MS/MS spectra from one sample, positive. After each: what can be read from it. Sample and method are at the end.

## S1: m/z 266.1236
248.112  100% <C10H18NO6+ (loss of H2O)>
230.102  47% <C10H16NO5+ (loss of 2 H2O)>
98.061  42% <C5H8NO+>
128.071  29% <C6H10NO2+>
182.081  22% <C9H12NO3+ (loss of CH8O4)>
194.081  21% <C10H12NO3+ (loss of H8O4)>
87.045  18% <C4H7O2+>
116.071  16% <C5H10NO2+>
86.062  12%
212.091  11% <C10H14NO4+ (loss of 3 H2O)>
97.030  11%
249.115  11%
144.066  10% <C6H10NO3+>
164.069  9%
109.029  8% <C6H5O2+>
126.055  8% <C6H8NO2+>
158.083  8%
140.073  7%
104.107  7% <C5H14NO+>
110.061  7% <C6H8NO+>
127.039  7% <C6H7O3+>
180.102  6%
C10H20NO7+; most likely C10H19NO7 as [M+H]+. No structure assigned. Class: Carboxylic acids and derivatives. Retention time: 17 s.
Possible structures for C10H19NO7 [M+H]+ (probability): 1-[(3-carboxypropyl)amino]-1-deoxy-fructofuranose, O=C(O)CCCNCC1(O)OC(CO)C(O)C1O 30%; O=C(O)CCCNCC1(O)OCC(O)C(O)C1O 9%; O=C(O)CCCNC1C(O)OC(CO)C(O)C1O 6%; O=C(O)CCCNCC(=O)C(O)C(O)C(O)CO 4%; O=C(O)CCCNCC1OC(O)(CO)C(O)C1O 3%; other 48%

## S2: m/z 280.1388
216.123  100% <C10H18NO4+ (loss of CH2O2 + H2O)>
244.118  39% <C11H18NO5+ (loss of 2 H2O)>
198.113  31% <C10H16NO3+ (loss of CH6O4)>
262.128  25% <C11H20NO6+ (loss of H2O)>
161.068  15%
196.096  12% <C10H14NO3+ (loss of CH8O4)>
114.091  10% <C6H12NO+>
84.082  10% <C5H10N+>
130.086  10% <C6H12NO2+>
217.127  9%
143.057  9%
150.091  8% <C9H12NO+>
180.103  8%
154.086  8% <C8H12NO2+>
102.092  7% <C5H12NO+>
127.039  7%
156.102  6% <C8H14NO2+>
112.039  5%
87.032  5%
97.029  5% <C5H5O2+>
72.082  4%
126.092  4%
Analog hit: a known compound | CC(C)(C)C(N)C(=O)OCC(=O)C(O)C(O)C(O)CO | [M+H]+ | delta -14.0157 | -CH2. Likely C11H21NO7, observed as [M+H]+. The link is tentative. Retention time: 20 s.

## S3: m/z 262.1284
180.102  100% <C10H14NO2+ (loss of CH6O4)>
200.128  71% <C10H18NO3+ (loss of CH2O3)>
144.081  50% <C10H10N+>
132.080  49% <C9H10N+>
162.091  42% <C10H12NO+>
145.073  29%
216.123  21% <C10H18NO4+ (loss of CH2O2)>
198.113  17% <C10H16NO3+ (loss of CH2O2 + H2O)>
248.128  16%
228.122  16%
182.119  13% <C10H16NO2+ (loss of CH4O4)>
142.085  12%
114.092  11% <C6H12NO+>
87.032  10%
226.108  9% <C11H16NO4+ (loss of 2 H2O)>
218.118  9%
150.090  8%
87.045  8%
230.115  8%
100.076  7% <C5H10NO+>
246.134  7%
140.073  6%
Best ion formula, uncertain: C11H20NO6+. Class: Carboxylic acids and derivatives. Retention time: 21 s.

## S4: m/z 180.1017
144.081  100% <C10H10N+ (loss of 2 H2O)>
91.055  100% <C7H7+ (loss of C3H7NO2)>
132.081  98% <C9H10N+ (loss of CH4O2)>
136.075  64% <C8H10NO+ (loss of C2H4O)>
119.050  62% <C8H7O+ (loss of C2H7NO)>
123.044  54% <C7H7O2+ (loss of C3H7N)>
95.050  45% <C6H7O+ (loss of C4H7NO)>
131.073  39% <C9H9N+•>
162.091  36% <C10H12NO+ (loss of H2O)>
180.102  33% <precursor>
117.069  23% <C9H9+ (loss of CH5NO2)>
107.050  19% <C7H7O+ (loss of C3H7NO)>
105.045  14%
145.065  12% <C10H9O+ (loss of H2O + NH3)>
115.055  10%
148.075  10% <C9H10NO+ (loss of CH4O)>
150.091  10% <C9H12NO+ (loss of CH2O)>
118.064  10% <C8H8N+ (loss of C2H6O2)>
147.043  8%
145.084  7%
130.065  6% <C9H8N+ (loss of CH6O2)>
77.039  6% <C6H5+>
C10H14NO2+; most likely C10H13NO2 as [M+H]+. No structure assigned. Retention time: 21 s.

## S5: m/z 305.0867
125.023  100% <C6H5O3+>
143.034  31% <C6H7O4+>
97.029  17% <C5H5O2+>
126.026  6%
85.030  3%
127.037  2%
C12H17O9+; most likely C12H16O9 as [M+H]+. No structure assigned. Retention time: 22 s.

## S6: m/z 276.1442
230.138  100% <C11H20NO4+ (loss of CH2O2)>
212.128  40% <C11H18NO3+ (loss of CH2O2 + H2O)>
161.068  26%
258.135  24% <C12H20NO5+ (loss of H2O)>
128.107  15% <C7H14NO+>
112.040  14% <C5H6NO2+>
143.058  13%
231.143  13%
87.032  13%
132.101  12%
86.097  12% <C5H12N+>
88.041  10%
97.029  8% <C5H5O2+>
210.114  8%
170.117  8% <C9H16NO2+>
164.107  7% <C10H14NO+>
276.144  7% <precursor>
127.040  6%
98.098  6%
85.030  6%
168.100  5%
156.066  5% <C7H10NO3+>
The ion is C12H22NO6+. Class: Carboxylic acids and derivatives. Retention time: 23 s.
Possible structures for C12H23NO7 [M+H-H2O]+ (probability): CC(C)CC(NCC(=O)C(O)C(O)C(O)CO)C(=O)O 18%; CC(C)CC(NC(C=O)C(O)C(O)C(O)CO)C(=O)O 16%; other 66%

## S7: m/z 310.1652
310.165  100% <precursor>
224.128  39% <C12H18NO3+ (loss of C4H6O2)>
160.076  26% <C10H10NO+>
178.086  17% <C10H12NO2+>
246.112  8% <C14H16NO3+ (loss of C2H8O2)>
130.065  8% <C9H8N+>
264.123  7% <C14H18NO4+ (loss of C2H6O)>
87.045  5% <C4H7O2+>
206.118  5% <C12H16NO2+>
142.065  4% <C10H8N+>
225.133  4%
292.154  4% <C16H22NO4+ (loss of H2O)>
132.081  4% <C9H10N+>
216.102  3% <C13H14NO2+ (loss of C3H10O3)>
161.080  3%
262.145  3% <C15H20NO3+ (loss of CH4O2)>
179.090  2%
148.076  2% <C9H10NO+>
247.117  2%
188.106  2% <C12H14NO+>
144.081  1%
176.108  1%
Level 4: C16H24NO5+. Retention time: 38 s.

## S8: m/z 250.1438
164.107  100% <C10H14NO+ (loss of C4H6O2)>
250.144  73% <precursor>
133.089  16% <C9H11N+•>
132.081  16% <C9H10N+>
165.110  9%
87.045  7%
146.097  6% <C10H12N+>
218.122  6%
134.093  4%
219.124  3%
The ion is C14H20NO3+. Retention time: 42 s.

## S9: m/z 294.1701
294.170  100% <precursor>
180.102  54% <C10H14NO2+>
162.091  26% <C10H12NO+>
132.081  19% <C9H10N+>
144.081  18% <C10H10N+>
181.105  7%
276.159  7% <C16H22NO3+ (loss of H2O)>
246.148  5%
163.093  3%
145.084  2%
133.086  2%
150.090  2%
277.159  1%
208.132  1%
258.146  1%
131.072  1%
The ion is C16H24NO4+. Retention time: 110 s.

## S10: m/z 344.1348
147.044  100% <C9H7O2+>
165.056  24% <C9H9O3+>
148.051  10%
119.050  9% <C8H7O+>
163.039  7%
85.029  5% <C4H5O2+>
149.049  4%
257.034  3%
239.020  3%
C15H18O8, seen as [M+NH4]+. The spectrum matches 3-[4-[(2S,3R,4S,5S,6R)-3,4,5-trihydroxy-6-(hydroxymethyl)oxan-2-yl]oxyphenyl]prop-2-enoic acid, O=C(O)C=Cc1ccc(OC2OC(CO)C(O)C(O)C2O)cc1 (MSI level 2). No standard was run, so an isomer is possible. Belongs to Organooxygen compounds. Retention time: 120 s.

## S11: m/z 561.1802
561.178  100% <precursor>
365.105  41% <C12H22NaO11+>
347.095  24% <C12H20NaO10+>
543.168  11% <C22H32NaO14+ (loss of H2O)>
279.039  6%
179.071  6% <C10H11O3+>
366.110  5%
517.193  5%
348.099  4%
447.148  3% <C17H28NaO12+>
517.129  3%
200.045  3%
321.051  2%
293.103  2% <C15H17O6+>
219.064  2% <C10H12NaO4+>
289.075  2%
544.182  2%
457.100  2%
518.194  2%
180.072  2%
145.050  1%
219.015  1%
C22H34NaO15+; most likely C22H34O15 as [M+Na]+. No structure assigned. Retention time: 127 s.

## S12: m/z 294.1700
294.170  100% <precursor>
180.102  23% <C10H14NO2+>
276.160  14% <C16H22NO3+ (loss of H2O)>
162.092  13% <C10H12NO+>
132.081  12% <C9H10N+>
246.149  11% <C15H20NO2+ (loss of CH4O2)>
144.081  8% <C10H10N+>
258.150  5%
277.164  2%
247.152  2%
245.140  2%
150.092  2% <C9H12NO+>
181.106  2%
163.095  1%
131.076  1%
259.152  1%
133.086  1%
224.129  1%
264.158  1%
145.084  1%
The ion is C16H24NO4+. Retention time: 141 s.

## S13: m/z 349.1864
139.112  100% <C9H15O+>
121.102  44% <C9H13+>
153.128  39% <C10H17O+>
151.110  30%
133.102  24% <C10H13+>
81.071  22%
123.117  19% <C9H15+>
93.070  16% <C7H9+>
169.122  14% <C10H17O2+>
109.103  11%
105.070  8% <C8H9+>
140.117  8%
135.117  7% <C10H15+>
107.087  6% <C8H11+>
142.936  6%
134.105  5%
187.136  5%
95.089  5%
The ion is C16H29O8+. Retention time: 163 s.

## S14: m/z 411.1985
411.200  100% <precursor>
203.053  13% <C6H12NaO6+>
353.157  9% <C16H26NaO7+ (loss of C3H6O)>
231.134  4%
409.105  3%
C19H32NaO8+; most likely C19H32O8 as [M+Na]+. No structure assigned. Retention time: 174 s.
Possible structures for C19H32O8 [M+Na]+ (probability): CC(=O)CC(O)C1=C(C)CC(OC2OC(CO)C(O)C(O)C2O)CC1(C)C (in silico) 6%; CC(=O)CCC1=C(C)C(OC2OC(CO)C(O)C(O)C2O)C(O)CC1(C)C 3%; Rehmaionoside C, CC(=O)C=CC1(O)C(C)(C)CCCC1(C)OC1OC(CO)C(O)C(O)C1O 3%; other 88%

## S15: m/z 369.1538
259.079  100% <C9H16NaO7+>
369.152  25% <precursor>
260.082  8%
367.132  3%
C16H26NaO8+; most likely C16H26O8 as [M+Na]+. No structure assigned. Retention time: 177 s.

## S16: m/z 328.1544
328.155  100% <precursor>
180.102  32% <C10H14NO2+>
103.054  9% <C8H7+>
310.143  8% <C19H20NO3+ (loss of H2O)>
131.050  7% <C9H7O+>
162.093  7%
280.132  7%
107.050  6% <C7H7O+>
132.081  4% <C9H10N+>
144.082  3%
181.107  3%
237.102  2%
292.133  2% <C19H18NO2+ (loss of 2 H2O)>
281.137  1%
311.147  1%
79.055  1%
279.125  1%
105.070  1%
132.053  1%
193.107  1%
93.070  1%
147.045  1%
The ion is C19H22NO4+. Retention time: 181 s.

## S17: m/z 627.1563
303.050  100% <C15H11O7+>
624.035  36%
304.053  15%
465.105  7%
623.030  6%
625.042  5%
542.012  4%
305.054  3%
127.040  2%
The ion is C27H31O17+. Class: Flavonoids. Retention time: 183 s.
Possible structures (probability): Delphinidin 3,5-diglucoside, OCC1OC(Oc2cc3c(OC4OC(CO)C(O)C(O)C4O)cc(O)cc3[o+]c2-c2cc(O)c(O)c(O)c2)C(O)C(O)C1O as [M]+ 18%; q-Gal-glu, O=c1c(OC2OC(CO)C(O)C(O)C2O)c(-c2ccc(O)c(O)c2)oc2cc(OC3OC(CO)C(O)C(O)C3O)cc(O)c12 as [M+H]+ 8%; other 74%

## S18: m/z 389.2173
209.154  100% <C13H21O2+>
149.095  98% <C10H13O+>
125.097  64% <C8H13O+>
153.091  36% <C9H13O2+>
191.145  35%
151.111  29% <C10H15O+>
149.135  16%
150.102  14%
163.148  13% <C12H19+>
210.156  12%
107.087  11%
125.062  10%
121.102  10% <C9H13+>
387.161  8%
139.075  8% <C8H11O2+>
173.134  8% <C13H17+>
135.080  7% <C9H11O+>
154.101  6%
137.097  6%
97.029  6% <C5H5O2+>
111.079  5%
126.098  5%
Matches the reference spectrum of icariside B5. Formula C19H32O8, ion [M+H]+, structure CC1=CC(=O)CC(C)(C)C1(O)CCC(C)OC1OC(CO)C(O)C(O)C1O. No standard was run, so an isomer is possible. Compound class: Lipids and lipid-like molecules > Fatty Acyls. Retention time: 195 s.

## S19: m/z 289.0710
215.070  100% <C13H11O3+ (loss of C2H2O3)>
153.018  92% <C7H5O4+>
149.023  61% <C8H5O3+>
107.049  34% <C7H7O+>
243.065  14% <C14H11O4+ (loss of CH2O2)>
216.073  13%
121.028  10% <C7H5O2+>
135.045  10% <C8H7O2+>
197.061  9%
154.024  9%
150.025  9%
169.066  8% <C12H9O+>
271.062  8%
242.059  5%
167.033  5% <C8H7O4+>
225.052  5%
119.048  4% <C8H7O+>
147.044  4% <C9H7O2+>
195.029  4% <C9H7O5+ (loss of C6H6O)>
253.049  3% <C15H9O4+ (loss of 2 H2O)>
201.009  3%
108.053  3%
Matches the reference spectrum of Dihydrokaempferol. Formula C15H12O6, ion [M+H]+, structure O=C1c2c(O)cc(O)cc2OC(c2ccc(O)cc2)C1O. Class: Phenylpropanoids and polyketides > Flavonoids. Retention time: 197 s.

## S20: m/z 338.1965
338.197  100% <precursor>
224.128  33% <C12H18NO3+>
160.076  13% <C10H10NO+>
178.086  12% <C10H12NO2+>
292.155  5% <C16H22NO4+ (loss of C2H6O)>
274.144  4% <C16H20NO3+ (loss of C2H8O2)>
225.132  4%
206.118  4% <C12H16NO2+>
320.185  3% <C18H26NO4+ (loss of H2O)>
130.065  2% <C9H8N+>
163.040  2% <C9H7O3+>
161.080  2%
244.133  2% <C15H18NO2+ (loss of C3H10O3)>
132.081  1% <C9H10N+>
179.090  1%
148.075  1% <C9H10NO+>
290.175  1% <C17H24NO3+ (loss of CH4O2)>
176.108  1%
188.107  1%
293.160  1%
275.148  1%
142.064  1%
The ion is C18H28NO5+. Retention time: 199 s.

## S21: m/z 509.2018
131.049  100% <C9H7O+>
163.075  87% <C10H11O2+>
137.060  46% <C8H9O2+>
193.086  46% <C11H13O3+>
175.074  38%
147.044  34% <C9H7O2+>
317.138  17%
299.126  15%
297.112  12% <C18H17O4+>
149.061  12%
162.068  11% <C10H10O2+•>
151.076  10% <C9H11O2+>
164.078  10%
132.052  10%
179.071  9% <C10H11O3+>
271.096  8% <C16H15O4+>
161.059  8%
283.098  8% <C17H15O4+>
205.086  7% <C12H13O3+>
322.129  7%
176.078  6%
147.081  5% <C10H11O+>
The ion is C25H33O11+. Retention time: 201 s.

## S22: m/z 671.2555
163.075  100% <C10H11O2+>
317.138  69% <C18H21O5+>
137.060  33% <C8H9O2+>
193.086  31% <C11H13O3+>
131.049  31% <C9H7O+>
299.128  27% <C18H19O4+>
169.122  24% <C10H17O2+>
175.076  20% <C11H11O2+>
151.076  15% <C9H11O2+>
164.080  13%
189.091  13% <C12H13O2+>
318.142  13%
271.096  13% <C16H15O4+>
145.050  11% <C6H9O4+>
207.101  11% <C12H15O3+>
273.111  11%
187.133  10% <C10H19O3+>
147.044  8% <C9H7O2+>
179.057  6%
149.060  6% <C9H9O2+>
133.051  6% <C5H9O4+>
329.139  5% <C19H21O5+>
The ion is C31H43O16+. Retention time: 204 s.

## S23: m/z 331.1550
163.076  100% <C10H11O2+>
137.060  87% <C8H9O2+>
161.060  20% <C10H9O2+>
131.048  13% <C9H7O+>
149.061  12% <C9H9O2+>
189.091  11% <C12H13O2+>
285.111  8%
283.100  7%
181.085  7% <C10H13O3+>
164.080  7%
251.071  7% <C16H11O3+ (loss of C3H12O2)>
297.110  7%
270.090  6%
162.067  6%
147.046  6%
138.063  6%
151.077  5%
103.055  5% <C8H7+>
135.043  5%
123.043  5%
135.080  5% <C9H11O+>
171.083  4%
C19H23O5+; most likely C19H22O5 as [M+H]+. No structure assigned. Retention time: 204 s.

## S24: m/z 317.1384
137.059  100% <C8H9O2+>
151.075  35% <C9H11O2+>
271.096  30% <C16H15O4+ (loss of C2H6O)>
149.061  29% <C9H9O2+>
253.086  28% <C16H13O3+ (loss of C2H8O2)>
211.074  27%
239.071  27% <C15H11O3+ (loss of C3H10O2)>
147.046  26%
175.073  21%
221.060  19% <C15H9O2+ (loss of C3H12O3)>
225.090  18%
129.069  17%
165.070  16% <C13H9+>
221.096  16% <C16H13O+ (loss of C2H8O4)>
193.065  15%
195.080  15% <C14H11O+>
258.088  14% <C15H14O4+•>
150.068  13%
210.068  13% <C14H10O2+•>
123.045  13% <C7H7O2+>
253.121  13%
121.065  12%
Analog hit: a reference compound | CC(=O)OC1CCC(C)C2(C)C(OC(C)=O)c3c(C)coc3C(=O)C12 | [M+H-H2O]+ | delta -14.0157 | -CH2. Ion formula C18H21O5+. The scaffold is a hypothesis. May be an in-source fragment of S21. Retention time: 205 s.

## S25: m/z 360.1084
163.039  100% <C9H7O3+>
135.044  18% <C8H7O2+>
145.029  15% <C9H5O2+>
164.043  9%
117.034  5% <C8H5O+>
152.071  3%
The ion is C18H18NO7+. Class: Carboxylic acids and derivatives. Retention time: 208 s.

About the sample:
Source given for the study: food fermentation metagenome
MS platform: maXis
Preparation in this study: Standard ethanol extraction of foods; C18 reversed-phase UHPLC on Bruker maXis Impact QTOF, positive polarity data-dependent MS/MS.
Method: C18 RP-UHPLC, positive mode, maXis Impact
Extract: ethanol
Food item: relief tonics
Material: plant
Study: GFOP - Food - Plate6 chocolate tea egg
